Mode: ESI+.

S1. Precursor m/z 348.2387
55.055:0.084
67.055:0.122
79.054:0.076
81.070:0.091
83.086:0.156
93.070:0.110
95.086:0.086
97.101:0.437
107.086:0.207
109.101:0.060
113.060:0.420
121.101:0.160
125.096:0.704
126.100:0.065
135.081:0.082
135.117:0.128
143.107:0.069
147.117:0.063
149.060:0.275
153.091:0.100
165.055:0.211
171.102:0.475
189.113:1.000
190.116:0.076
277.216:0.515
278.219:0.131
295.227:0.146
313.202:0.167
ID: Ion C17H34NO6+, likely [M+NH4]+ of C17H30O6; structure open. Confidence 0.94. Eluted at 4.4 min.
Fragment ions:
  313.202: C17H29O5+
  189.113: C9H17O4+
  171.102: C9H15O3+
  165.055: C9H9O3+
  153.091: C9H13O2+
  149.060: C9H9O2+
  147.117: C11H15+
  143.107: C8H15O2+
  135.117: C10H15+
  135.081: C9H11O+
  125.096: C8H13O+
  121.101: C9H13+
  113.060: C6H9O2+
  109.101: C8H13+
  107.086: C8H11+
  97.101: C7H13+
  95.086: C7H11+
  93.070: C7H9+
  83.086: C6H11+
  81.070: C6H9+
  79.054: C6H7+
  67.055: C5H7+
  55.055: C4H7+

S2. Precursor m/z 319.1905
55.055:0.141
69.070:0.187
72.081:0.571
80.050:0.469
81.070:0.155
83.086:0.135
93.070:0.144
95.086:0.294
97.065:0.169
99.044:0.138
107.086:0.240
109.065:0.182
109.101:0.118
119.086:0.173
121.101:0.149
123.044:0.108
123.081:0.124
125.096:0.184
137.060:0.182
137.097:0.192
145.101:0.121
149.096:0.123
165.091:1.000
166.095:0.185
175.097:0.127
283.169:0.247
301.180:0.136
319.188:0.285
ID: The ion is C19H27O4+. Confidence 1.00. Eluted at 4.4 min.
Fragment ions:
  319.188: C19H27O4+ precursor
  301.180: C19H25O3+
  283.169: C19H23O2+
  175.097: C8H15O4+
  165.091: C10H13O2+
  149.096: C10H13O+
  145.101: C11H13+
  137.097: C9H13O+
  137.060: C8H9O2+
  125.096: C8H13O+
  123.081: C8H11O+
  123.044: C7H7O2+
  121.101: C9H13+
  119.086: C9H11+
  109.101: C8H13+
  109.065: C7H9O+
  107.086: C8H11+
  99.044: C5H7O2+
  97.065: C6H9O+
  95.086: C7H11+
  93.070: C7H9+
  83.086: C6H11+
  81.070: C6H9+
  69.070: C5H9+
  55.055: C4H7+

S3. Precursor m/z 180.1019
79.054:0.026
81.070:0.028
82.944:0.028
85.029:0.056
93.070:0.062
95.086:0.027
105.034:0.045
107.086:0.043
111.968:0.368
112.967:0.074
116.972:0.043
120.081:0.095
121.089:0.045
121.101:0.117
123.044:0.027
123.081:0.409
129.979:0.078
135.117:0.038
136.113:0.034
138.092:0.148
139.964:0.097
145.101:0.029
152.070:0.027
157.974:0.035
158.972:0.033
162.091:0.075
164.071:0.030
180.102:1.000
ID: The ion is C10H14NO2+. Confidence 1.00. Eluted at 4.4 min.
Fragment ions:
  180.102: C10H14NO2+ precursor
  164.071: C9H10NO2+
  162.091: C10H12NO+
  152.070: C8H10NO2+
  138.092: C8H12NO+
  136.113: C9H14N+
  123.081: C8H11O+
  123.044: C7H7O2+
  121.101: C9H13+
  121.089: C8H11N+•
  120.081: C8H10N+
  107.086: C8H11+
  105.034: C7H5O+
  95.086: C7H11+
  93.070: C7H9+
  85.029: C4H5O2+
  81.070: C6H9+
  79.054: C6H7+

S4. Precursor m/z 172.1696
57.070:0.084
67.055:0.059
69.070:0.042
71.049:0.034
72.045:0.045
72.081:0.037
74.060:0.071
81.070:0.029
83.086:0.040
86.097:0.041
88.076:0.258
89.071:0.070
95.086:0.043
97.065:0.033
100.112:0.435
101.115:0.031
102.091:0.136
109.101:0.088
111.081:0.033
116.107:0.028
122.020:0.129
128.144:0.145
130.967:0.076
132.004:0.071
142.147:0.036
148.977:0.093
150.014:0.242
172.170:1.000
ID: Ion C10H22NO+, likely [M+H]+ of C10H21NO; structure open. Confidence 0.95. Eluted at 4.4 min.
Possible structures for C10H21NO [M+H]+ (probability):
  N,N-Dimethyloctanamide, CCCCCCCC(=O)N(C)C 0.08
  N-pentylpentanamide, CCCCCNC(=O)CCCC 0.05
  Decanamide, CCCCCCCCCC(N)=O 0.05
  other 0.82
Fragment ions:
  172.170: C10H22NO+ precursor
  128.144: C8H18N+
  116.107: C6H14NO+
  109.101: C8H13+
  102.091: C5H12NO+
  100.112: C6H14N+
  95.086: C7H11+
  88.076: C4H10NO+
  86.097: C5H12N+
  83.086: C6H11+
  81.070: C6H9+
  74.060: C3H8NO+
  72.081: C4H10N+
  72.045: C3H6NO+
  71.049: C4H7O+
  69.070: C5H9+
  67.055: C5H7+
  57.070: C4H9+

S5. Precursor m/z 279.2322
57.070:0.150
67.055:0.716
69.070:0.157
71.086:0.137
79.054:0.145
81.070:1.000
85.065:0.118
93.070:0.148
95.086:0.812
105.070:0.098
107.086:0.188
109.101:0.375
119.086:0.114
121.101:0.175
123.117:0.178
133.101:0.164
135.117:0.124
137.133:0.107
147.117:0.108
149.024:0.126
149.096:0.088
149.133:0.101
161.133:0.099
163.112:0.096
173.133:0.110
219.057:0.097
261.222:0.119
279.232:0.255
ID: The ion is C18H31O2+. Likely class: Fatty Acyls. Confidence 1.00. Eluted at 4.4 min.
Fragment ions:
  279.232: C18H31O2+ precursor
  261.222: C18H29O+
  163.112: C11H15O+
  161.133: C12H17+
  149.133: C11H17+
  149.096: C10H13O+
  147.117: C11H15+
  137.133: C10H17+
  135.117: C10H15+
  133.101: C10H13+
  123.117: C9H15+
  121.101: C9H13+
  119.086: C9H11+
  109.101: C8H13+
  107.086: C8H11+
  105.070: C8H9+
  95.086: C7H11+
  93.070: C7H9+
  85.065: C5H9O+
  81.070: C6H9+
  79.054: C6H7+
  71.086: C5H11+
  69.070: C5H9+
  67.055: C5H7+
  57.070: C4H9+

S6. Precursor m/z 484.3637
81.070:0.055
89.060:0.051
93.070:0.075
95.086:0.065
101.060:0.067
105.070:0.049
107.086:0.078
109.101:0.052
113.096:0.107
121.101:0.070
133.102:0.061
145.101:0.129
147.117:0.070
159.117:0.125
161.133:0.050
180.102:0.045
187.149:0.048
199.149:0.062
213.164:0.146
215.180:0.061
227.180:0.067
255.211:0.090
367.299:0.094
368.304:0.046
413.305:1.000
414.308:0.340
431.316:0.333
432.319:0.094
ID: Ion C27H50NO6+, likely [M+NH4]+ of C27H46O6; structure open. Likely class: Steroids and steroid derivatives. Confidence 0.98. Eluted at 4.5 min.
Possible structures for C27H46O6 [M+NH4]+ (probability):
  CC(CCC(O)C(C)C(=O)O)C1CCC2C3C(O)CC4CC(O)CCC4(C)C3CC(O)C12C 0.13
  CC(CCCC(C)(O)C(=O)O)C1CCC2C3C(O)CC4CC(O)CCC4(C)C3CC(O)C12C 0.11
  CC(CCC(O)C(C)C(=O)O)C1C(O)CC2C3C(O)CC4CC(O)CCC4(C)C3CCC21C 0.03
  other 0.73
Fragment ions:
  431.316: C27H43O4+
  413.305: C27H41O3+
  367.299: C26H39O+
  255.211: C19H27+
  227.180: C17H23+
  215.180: C16H23+
  213.164: C16H21+
  199.149: C15H19+
  187.149: C14H19+
  180.102: C10H14NO2+
  161.133: C12H17+
  159.117: C12H15+
  147.117: C11H15+
  145.101: C11H13+
  133.102: C10H13+
  121.101: C9H13+
  113.096: C7H13O+
  109.101: C8H13+
  107.086: C8H11+
  105.070: C8H9+
  101.060: C5H9O2+
  95.086: C7H11+
  93.070: C7H9+
  81.070: C6H9+

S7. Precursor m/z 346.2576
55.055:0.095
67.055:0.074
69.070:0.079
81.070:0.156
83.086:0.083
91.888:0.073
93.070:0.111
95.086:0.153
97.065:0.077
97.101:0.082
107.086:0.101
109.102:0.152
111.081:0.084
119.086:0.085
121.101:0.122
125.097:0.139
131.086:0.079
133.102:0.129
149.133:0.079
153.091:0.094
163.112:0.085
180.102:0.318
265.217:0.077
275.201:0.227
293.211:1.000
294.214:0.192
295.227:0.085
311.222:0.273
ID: The ion is C18H36NO5+. Confidence 1.00. Eluted at 4.5 min.
Fragment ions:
  311.222: C18H31O4+
  293.211: C18H29O3+
  275.201: C18H27O2+
  265.217: C17H29O2+
  180.102: C10H14NO2+
  163.112: C11H15O+
  153.091: C9H13O2+
  149.133: C11H17+
  133.102: C10H13+
  131.086: C10H11+
  125.097: C8H13O+
  121.101: C9H13+
  119.086: C9H11+
  111.081: C7H11O+
  109.102: C8H13+
  107.086: C8H11+
  97.101: C7H13+
  97.065: C6H9O+
  95.086: C7H11+
  93.070: C7H9+
  83.086: C6H11+
  81.070: C6H9+
  69.070: C5H9+
  67.055: C5H7+
  55.055: C4H7+

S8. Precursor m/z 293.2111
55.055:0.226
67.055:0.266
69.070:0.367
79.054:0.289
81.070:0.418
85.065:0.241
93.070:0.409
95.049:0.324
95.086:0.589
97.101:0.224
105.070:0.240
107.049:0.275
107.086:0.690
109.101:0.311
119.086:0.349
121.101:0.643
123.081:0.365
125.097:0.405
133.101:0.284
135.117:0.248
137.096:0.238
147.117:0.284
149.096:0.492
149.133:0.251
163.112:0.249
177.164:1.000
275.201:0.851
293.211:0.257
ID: The ion is C18H29O3+. Confidence 1.00. Eluted at 4.5 min.
Fragment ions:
  293.211: C18H29O3+ precursor
  275.201: C18H27O2+
  177.164: C13H21+
  163.112: C11H15O+
  149.133: C11H17+
  149.096: C10H13O+
  147.117: C11H15+
  137.096: C9H13O+
  135.117: C10H15+
  133.101: C10H13+
  125.097: C8H13O+
  123.081: C8H11O+
  121.101: C9H13+
  119.086: C9H11+
  109.101: C8H13+
  107.086: C8H11+
  107.049: C7H7O+
  105.070: C8H9+
  97.101: C7H13+
  95.086: C7H11+
  95.049: C6H7O+
  93.070: C7H9+
  85.065: C5H9O+
  81.070: C6H9+
  79.054: C6H7+
  69.070: C5H9+
  67.055: C5H7+
  55.055: C4H7+

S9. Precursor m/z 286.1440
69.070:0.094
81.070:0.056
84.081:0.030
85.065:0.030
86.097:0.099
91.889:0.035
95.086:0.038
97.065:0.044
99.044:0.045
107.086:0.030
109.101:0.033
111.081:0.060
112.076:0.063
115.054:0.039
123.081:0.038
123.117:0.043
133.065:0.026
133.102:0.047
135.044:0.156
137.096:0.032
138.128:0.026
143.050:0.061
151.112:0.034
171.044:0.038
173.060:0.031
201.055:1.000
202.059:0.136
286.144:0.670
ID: Tentative: Piperine (C17H19NO3, [M+H]+), O=C(C=CC=Cc1ccc2c(c1)OCO2)N1CCCCC1, or a close isomer. Eluted at 4.6 min.
Fragment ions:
  286.144: C17H20NO3+ precursor
  201.055: C12H9O3+
  173.060: C11H9O2+
  171.044: C11H7O2+
  143.050: C10H7O+
  135.044: C8H7O2+
  115.054: C9H7+
  112.076: C6H10NO+
  86.097: C5H12N+
  84.081: C5H10N+
  69.070: C5H9+

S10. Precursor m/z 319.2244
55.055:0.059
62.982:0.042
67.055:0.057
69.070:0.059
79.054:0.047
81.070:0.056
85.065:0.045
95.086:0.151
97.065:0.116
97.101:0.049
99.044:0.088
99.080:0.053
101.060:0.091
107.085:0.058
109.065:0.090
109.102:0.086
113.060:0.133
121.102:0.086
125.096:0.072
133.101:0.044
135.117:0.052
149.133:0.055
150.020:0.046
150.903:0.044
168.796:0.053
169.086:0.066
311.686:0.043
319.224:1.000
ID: The ion is C18H32NaO3+. This ion alone may not settle the call. Confidence 0.98. Eluted at 4.6 min.
Fragment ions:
  319.224: C18H32NaO3+ precursor
  169.086: C9H13O3+
  149.133: C11H17+
  135.117: C10H15+
  133.101: C10H13+
  125.096: C8H13O+
  121.102: C9H13+
  113.060: C6H9O2+
  109.102: C8H13+
  109.065: C7H9O+
  107.085: C8H11+
  101.060: C5H9O2+
  99.080: C6H11O+
  99.044: C5H7O2+
  97.101: C7H13+
  97.065: C6H9O+
  95.086: C7H11+
  85.065: C5H9O+
  81.070: C6H9+
  79.054: C6H7+
  69.070: C5H9+
  67.055: C5H7+
  55.055: C4H7+

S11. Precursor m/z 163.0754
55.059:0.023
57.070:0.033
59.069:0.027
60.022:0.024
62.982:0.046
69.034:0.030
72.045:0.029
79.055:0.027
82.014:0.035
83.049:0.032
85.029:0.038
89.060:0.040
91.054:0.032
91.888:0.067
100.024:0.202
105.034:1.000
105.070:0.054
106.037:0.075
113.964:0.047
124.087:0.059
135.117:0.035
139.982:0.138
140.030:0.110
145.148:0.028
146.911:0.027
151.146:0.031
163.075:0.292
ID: The ion is C10H11O2+. Confidence 0.94. Eluted at 4.6 min.
Possible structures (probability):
  3-hydroxypropyl benzoate, O=C(OCCCO)c1ccccc1 as [M+H-H2O]+ 0.05
  Benzoylacetone, CC(=O)CC(=O)c1ccccc1 as [M+H]+ 0.05
  Allyl benzoate, C=CCOC(=O)c1ccccc1 as [M+H]+ 0.04
  other 0.86
Fragment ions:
  163.075: C10H11O2+ precursor
  105.070: C8H9+
  105.034: C7H5O+

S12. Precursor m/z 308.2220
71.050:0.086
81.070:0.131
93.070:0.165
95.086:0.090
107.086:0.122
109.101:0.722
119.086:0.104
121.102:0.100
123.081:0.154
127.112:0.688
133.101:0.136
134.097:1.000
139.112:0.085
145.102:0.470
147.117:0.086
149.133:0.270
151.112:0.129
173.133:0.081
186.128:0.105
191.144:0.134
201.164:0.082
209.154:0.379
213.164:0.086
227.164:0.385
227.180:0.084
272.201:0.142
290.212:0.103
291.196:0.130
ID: The ion is C18H30NO3+. Confidence 0.99. Eluted at 4.7 min.
Fragment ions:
  291.196: C18H27O3+
  290.212: C18H28NO2+
  272.201: C18H26NO+
  227.180: C17H23+
  227.164: C13H23O3+
  213.164: C16H21+
  209.154: C13H21O2+
  201.164: C15H21+
  191.144: C13H19O+
  173.133: C13H17+
  151.112: C10H15O+
  149.133: C11H17+
  147.117: C11H15+
  145.102: C11H13+
  139.112: C9H15O+
  134.097: C9H12N+
  133.101: C10H13+
  127.112: C8H15O+
  123.081: C8H11O+
  121.102: C9H13+
  119.086: C9H11+
  109.101: C8H13+
  107.086: C8H11+
  95.086: C7H11+
  93.070: C7H9+
  81.070: C6H9+
  71.050: C4H7O+

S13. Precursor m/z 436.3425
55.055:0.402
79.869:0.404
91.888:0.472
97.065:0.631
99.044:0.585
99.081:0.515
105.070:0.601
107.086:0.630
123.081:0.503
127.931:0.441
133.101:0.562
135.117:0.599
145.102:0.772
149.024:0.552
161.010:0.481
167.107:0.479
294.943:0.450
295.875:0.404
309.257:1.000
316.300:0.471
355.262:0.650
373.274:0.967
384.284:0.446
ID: The ion is C26H46NO4+. Confidence 0.90. Eluted at 4.7 min.
Fragment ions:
  373.274: C24H37O3+
  316.300: C22H38N+
  309.257: C23H33+
  167.107: C10H15O2+
  149.024: C8H5O3+
  145.102: C11H13+
  135.117: C10H15+
  133.101: C10H13+
  123.081: C8H11O+
  107.086: C8H11+
  105.070: C8H9+
  99.081: C6H11O+
  99.044: C5H7O2+
  97.065: C6H9O+
  55.055: C4H7+

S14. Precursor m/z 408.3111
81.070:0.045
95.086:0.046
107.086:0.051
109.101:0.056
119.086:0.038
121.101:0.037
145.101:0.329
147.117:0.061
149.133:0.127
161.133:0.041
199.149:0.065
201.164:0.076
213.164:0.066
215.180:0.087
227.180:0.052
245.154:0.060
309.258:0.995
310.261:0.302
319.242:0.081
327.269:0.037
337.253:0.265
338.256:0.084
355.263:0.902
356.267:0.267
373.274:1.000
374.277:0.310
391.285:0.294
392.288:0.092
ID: Formula C24H38O4, ion [M+NH4]+. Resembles 12-Ketolithocholic acid (CC(CCC(=O)O)C1CCC2C3CCC4CC(O)CCC4(C)C3CC(=O)C12C) but not peak for peak; possibly an isomer. Eluted at 4.7 min.
Fragment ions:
  391.285: C24H39O4+
  373.274: C24H37O3+
  355.263: C24H35O2+
  337.253: C24H33O+
  309.258: C23H33+
  109.101: C8H13+
  107.086: C8H11+

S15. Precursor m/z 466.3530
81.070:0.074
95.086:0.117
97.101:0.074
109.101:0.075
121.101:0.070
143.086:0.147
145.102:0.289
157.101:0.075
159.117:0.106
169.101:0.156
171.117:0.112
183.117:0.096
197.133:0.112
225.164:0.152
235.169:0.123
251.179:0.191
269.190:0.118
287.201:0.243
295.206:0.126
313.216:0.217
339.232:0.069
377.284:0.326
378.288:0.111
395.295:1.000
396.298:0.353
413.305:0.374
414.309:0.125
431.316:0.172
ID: Ion C27H48NO5+, likely [M+NH4]+ of C27H44O5; structure open. Confidence 0.98. Eluted at 4.7 min.
Possible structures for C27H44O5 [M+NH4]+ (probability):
  3alpha,12alpha-Dihydroxy-7-oxo-5beta-cholestan-26-oic acid, CC(CCCC(C)C1CCC2C3C(=O)CC4CC(O)CCC4(C)C3CC(O)C12C)C(=O)O 0.15
  CC1(C)CCC(C(C)(O)C2CCC3(O)C4=CCC5CC(O)C(O)CC5(C)C4CCC23C)O1 0.04
  other 0.81
Fragment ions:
  431.316: C27H43O4+
  413.305: C27H41O3+
  395.295: C27H39O2+
  377.284: C27H37O+
  251.179: C19H23+
  235.169: C15H23O2+
  225.164: C17H21+
  197.133: C15H17+
  183.117: C14H15+
  171.117: C13H15+
  169.101: C13H13+
  159.117: C12H15+
  157.101: C12H13+
  145.102: C11H13+
  143.086: C11H11+
  121.101: C9H13+
  109.101: C8H13+
  97.101: C7H13+
  95.086: C7H11+
  81.070: C6H9+

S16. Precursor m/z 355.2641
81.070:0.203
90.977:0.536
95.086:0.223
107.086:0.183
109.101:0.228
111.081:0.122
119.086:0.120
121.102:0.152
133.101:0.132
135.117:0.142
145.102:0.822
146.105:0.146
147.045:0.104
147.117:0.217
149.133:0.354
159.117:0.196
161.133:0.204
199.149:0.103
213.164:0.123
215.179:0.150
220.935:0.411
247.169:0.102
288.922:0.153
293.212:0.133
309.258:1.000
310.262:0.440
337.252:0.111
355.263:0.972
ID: The ion is C24H35O2+. Confidence 1.00. Eluted at 4.7 min.
Possible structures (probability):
  12-Ketolithocholic acid, CC(CCC(=O)O)C1CCC2C3CCC4CC(O)CCC4(C)C3CC(=O)C12C as [M+H-2H2O]+ 0.16
  CC(C=CC(=O)O)C1CCC2C3CCC4CCCCC4(C)C3CC(=O)C12C as [M+H-H2O]+ 0.05
  other 0.79
Fragment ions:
  355.263: C24H35O2+ precursor
  309.258: C23H33+
  247.169: C16H23O2+
  215.179: C16H23+
  213.164: C16H21+
  199.149: C15H19+
  161.133: C12H17+
  159.117: C12H15+
  149.133: C11H17+
  147.117: C11H15+
  147.045: C9H7O2+
  145.102: C11H13+
  135.117: C10H15+
  133.101: C10H13+
  121.102: C9H13+
  119.086: C9H11+
  111.081: C7H11O+
  109.101: C8H13+
  107.086: C8H11+
  95.086: C7H11+
  81.070: C6H9+

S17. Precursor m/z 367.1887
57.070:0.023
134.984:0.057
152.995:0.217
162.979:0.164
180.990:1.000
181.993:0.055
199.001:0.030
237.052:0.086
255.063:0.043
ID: Ion C16H32O7P+, likely [M+H]+ of C16H31O7P; structure open. Confidence 0.94. Eluted at 4.8 min.
Possible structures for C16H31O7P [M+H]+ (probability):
  CCCCOC(=O)CC(C(=O)O)P(=O)(OCCCC)OCCCC (in silico) 0.07
  CCCCOC(=O)CC(C(=O)OCCCC)P(=O)(OCC)OCC (in silico) 0.05
  other 0.88
Fragment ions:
  255.063: C8H16O7P+
  237.052: C8H14O6P+
  180.990: C4H6O6P+
  162.979: C4H4O5P+
  152.995: C3H6O5P+
  134.984: C3H4O4P+

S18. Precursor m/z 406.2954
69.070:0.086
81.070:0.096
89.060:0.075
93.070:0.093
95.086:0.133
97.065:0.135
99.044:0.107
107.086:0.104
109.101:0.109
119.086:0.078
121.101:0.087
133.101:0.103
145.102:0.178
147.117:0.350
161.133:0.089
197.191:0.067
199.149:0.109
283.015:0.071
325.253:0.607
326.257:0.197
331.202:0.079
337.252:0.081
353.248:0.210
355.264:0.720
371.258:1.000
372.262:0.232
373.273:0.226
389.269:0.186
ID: The ion is C24H40NO4+. Likely class: Steroids and steroid derivatives. Confidence 0.95. Eluted at 4.8 min.
Fragment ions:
  389.269: C24H37O4+
  371.258: C24H35O3+
  353.248: C24H33O2+
  325.253: C23H33O+
  199.149: C15H19+
  197.191: C13H25O+
  161.133: C12H17+
  147.117: C11H15+
  145.102: C11H13+
  133.101: C10H13+
  121.101: C9H13+
  119.086: C9H11+
  109.101: C8H13+
  107.086: C8H11+
  99.044: C5H7O2+
  97.065: C6H9O+
  95.086: C7H11+
  93.070: C7H9+
  81.070: C6H9+
  69.070: C5H9+

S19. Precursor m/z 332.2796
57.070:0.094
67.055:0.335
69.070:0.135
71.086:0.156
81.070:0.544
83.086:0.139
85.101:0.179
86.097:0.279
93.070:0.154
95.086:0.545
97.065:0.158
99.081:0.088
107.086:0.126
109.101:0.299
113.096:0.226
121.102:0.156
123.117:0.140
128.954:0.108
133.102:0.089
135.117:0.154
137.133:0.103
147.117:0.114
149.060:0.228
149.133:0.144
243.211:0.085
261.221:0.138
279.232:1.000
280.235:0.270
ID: The ion is C18H38NO4+. Confidence 1.00. Eluted at 4.8 min.
Fragment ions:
  279.232: C18H31O2+
  261.221: C18H29O+
  243.211: C18H27+
  149.133: C11H17+
  147.117: C11H15+
  137.133: C10H17+
  135.117: C10H15+
  133.102: C10H13+
  123.117: C9H15+
  121.102: C9H13+
  113.096: C7H13O+
  109.101: C8H13+
  107.086: C8H11+
  99.081: C6H11O+
  97.065: C6H9O+
  95.086: C7H11+
  93.070: C7H9+
  85.101: C6H13+
  83.086: C6H11+
  81.070: C6H9+
  71.086: C5H11+
  69.070: C5H9+
  67.055: C5H7+
  57.070: C4H9+

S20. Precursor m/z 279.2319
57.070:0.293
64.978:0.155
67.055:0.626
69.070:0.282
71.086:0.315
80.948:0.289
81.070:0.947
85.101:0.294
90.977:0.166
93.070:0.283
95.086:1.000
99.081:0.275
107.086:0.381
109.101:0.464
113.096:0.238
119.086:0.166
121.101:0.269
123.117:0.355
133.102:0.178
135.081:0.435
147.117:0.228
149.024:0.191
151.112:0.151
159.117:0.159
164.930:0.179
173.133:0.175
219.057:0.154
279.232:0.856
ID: The ion is C18H31O2+. Confidence 1.00. Eluted at 4.8 min.
Fragment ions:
  279.232: C18H31O2+ precursor
  151.112: C10H15O+
  147.117: C11H15+
  135.081: C9H11O+
  133.102: C10H13+
  123.117: C9H15+
  121.101: C9H13+
  119.086: C9H11+
  113.096: C7H13O+
  109.101: C8H13+
  107.086: C8H11+
  99.081: C6H11O+
  95.086: C7H11+
  93.070: C7H9+
  85.101: C6H13+
  81.070: C6H9+
  71.086: C5H11+
  69.070: C5H9+
  67.055: C5H7+
  57.070: C4H9+

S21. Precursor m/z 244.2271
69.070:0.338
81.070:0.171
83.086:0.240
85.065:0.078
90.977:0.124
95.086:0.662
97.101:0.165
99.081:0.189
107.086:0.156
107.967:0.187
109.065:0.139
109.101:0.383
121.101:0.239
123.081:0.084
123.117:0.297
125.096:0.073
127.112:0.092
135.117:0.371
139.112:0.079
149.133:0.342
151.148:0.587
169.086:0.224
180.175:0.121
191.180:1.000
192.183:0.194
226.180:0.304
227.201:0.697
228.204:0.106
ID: The ion is C14H30NO2+. Confidence 1.00. Eluted at 4.9 min.
Fragment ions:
  227.201: C14H27O2+
  191.180: C14H23+
  180.175: C12H22N+
  151.148: C11H19+
  149.133: C11H17+
  127.112: C8H15O+
  125.096: C8H13O+
  123.117: C9H15+
  123.081: C8H11O+
  121.101: C9H13+
  109.101: C8H13+
  109.065: C7H9O+
  107.086: C8H11+
  99.081: C6H11O+
  97.101: C7H13+
  95.086: C7H11+
  85.065: C5H9O+
  83.086: C6H11+
  81.070: C6H9+
  69.070: C5H9+

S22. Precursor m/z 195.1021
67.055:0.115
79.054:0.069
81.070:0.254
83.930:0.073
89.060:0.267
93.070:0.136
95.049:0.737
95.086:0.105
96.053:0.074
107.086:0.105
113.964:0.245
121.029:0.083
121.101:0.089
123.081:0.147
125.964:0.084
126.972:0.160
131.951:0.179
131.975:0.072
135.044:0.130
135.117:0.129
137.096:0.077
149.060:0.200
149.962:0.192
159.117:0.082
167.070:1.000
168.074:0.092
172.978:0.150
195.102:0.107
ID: The ion is C11H15O3+. Confidence 0.95. Eluted at 4.9 min.
Fragment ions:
  195.102: C11H15O3+ precursor
  167.070: C9H11O3+
  149.060: C9H9O2+
  137.096: C9H13O+
  135.044: C8H7O2+
  123.081: C8H11O+
  121.101: C9H13+
  121.029: C7H5O2+
  107.086: C8H11+
  95.086: C7H11+
  95.049: C6H7O+
  93.070: C7H9+
  81.070: C6H9+
  79.054: C6H7+
  67.055: C5H7+
